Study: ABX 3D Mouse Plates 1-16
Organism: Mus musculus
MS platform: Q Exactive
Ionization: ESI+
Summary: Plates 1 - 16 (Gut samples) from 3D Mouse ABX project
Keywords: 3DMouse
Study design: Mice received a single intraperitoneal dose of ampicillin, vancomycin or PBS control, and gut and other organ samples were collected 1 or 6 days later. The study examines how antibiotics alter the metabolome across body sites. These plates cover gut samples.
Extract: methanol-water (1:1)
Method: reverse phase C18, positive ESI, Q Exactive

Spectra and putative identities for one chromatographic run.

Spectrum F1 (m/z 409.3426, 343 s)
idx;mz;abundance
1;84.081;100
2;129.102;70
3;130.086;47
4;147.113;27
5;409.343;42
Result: Lipid FA 18:2 amide of lysine (C24H44N2O3, [M+H]+), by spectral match.
Peak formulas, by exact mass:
84.081 C5H10N+
129.102 C6H13N2O+
130.086 C6H12NO2+
147.113 C6H15N2O2+
409.343 precursor

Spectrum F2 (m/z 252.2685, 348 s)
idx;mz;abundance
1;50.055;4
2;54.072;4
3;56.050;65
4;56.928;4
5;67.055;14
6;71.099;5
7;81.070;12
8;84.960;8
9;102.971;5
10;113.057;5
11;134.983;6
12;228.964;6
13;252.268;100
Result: Composition C17H34N+; not identified further. Confidence 0.93.
Possible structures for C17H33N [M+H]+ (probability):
6-heptyl-5-pentan-2-yl-1,2,3,4-tetrahydropyridine, CCCCCCCC1=C(C(C)CCC)CCCN1, p=8%
2-butyl-5-(8-nonenyl)pyrrolidine, C=CCCCCCCCC1CCC(CCCC)N1, p=7%
N,N-dipentylcyclohepten-1-amine, CCCCCN(CCCCC)C1=CCCCCC1, p=4%
not listed, p=81%
Peak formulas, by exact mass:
56.050 C3H6N+ (C14H28 lost)
67.055 C5H7+ (C12H27N lost)
81.070 C6H9+ (C11H25N lost)
252.268 precursor

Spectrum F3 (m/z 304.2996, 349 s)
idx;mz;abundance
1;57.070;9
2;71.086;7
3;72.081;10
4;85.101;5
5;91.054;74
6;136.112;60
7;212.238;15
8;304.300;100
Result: Composition C21H38N+; not identified further. Confidence 1.00.
Peak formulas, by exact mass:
57.070 C4H9+
71.086 C5H11+
72.081 C4H10N+
85.101 C6H13+
91.054 C7H7+
136.112 C9H14N+ (C12H24 lost)
212.238 C14H30N+ (C7H8 lost)
304.300 precursor

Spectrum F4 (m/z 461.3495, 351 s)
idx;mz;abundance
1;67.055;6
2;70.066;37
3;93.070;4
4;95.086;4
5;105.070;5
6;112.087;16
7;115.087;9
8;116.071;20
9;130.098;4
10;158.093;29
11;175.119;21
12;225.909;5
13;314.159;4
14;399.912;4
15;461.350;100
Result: C26H44N4O3, [M+H]+: FA 20:4 amide of arginine or an isomer (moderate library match). Double-bond position and branching are not determined.
Peak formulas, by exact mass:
67.055 C5H7+
70.066 C4H8N+
93.070 C7H9+
95.086 C7H11+
105.070 C8H9+
112.087 C5H10N3+
115.087 C5H11N2O+
116.071 C5H10NO2+
130.098 C5H12N3O+
158.093 C6H12N3O2+
175.119 C6H15N4O2+
461.350 precursor

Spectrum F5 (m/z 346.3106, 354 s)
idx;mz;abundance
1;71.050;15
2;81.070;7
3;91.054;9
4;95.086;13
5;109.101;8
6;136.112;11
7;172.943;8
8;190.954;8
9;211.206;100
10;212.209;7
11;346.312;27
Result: Ion C23H40NO+, likely [M]+ of C23H40NO; structure open. Confidence 0.95.
Possible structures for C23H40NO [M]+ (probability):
CCCCCCCCCCC(=O)CCC[N+](C)(C)Cc1ccccc1 (in silico), p=17%
not listed, p=83%
Peak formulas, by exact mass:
71.050 C4H7O+
81.070 C6H9+
91.054 C7H7+
95.086 C7H11+
109.101 C8H13+
136.112 C9H14N+
211.206 C14H27O+ (C9H13N lost)
346.312 precursor
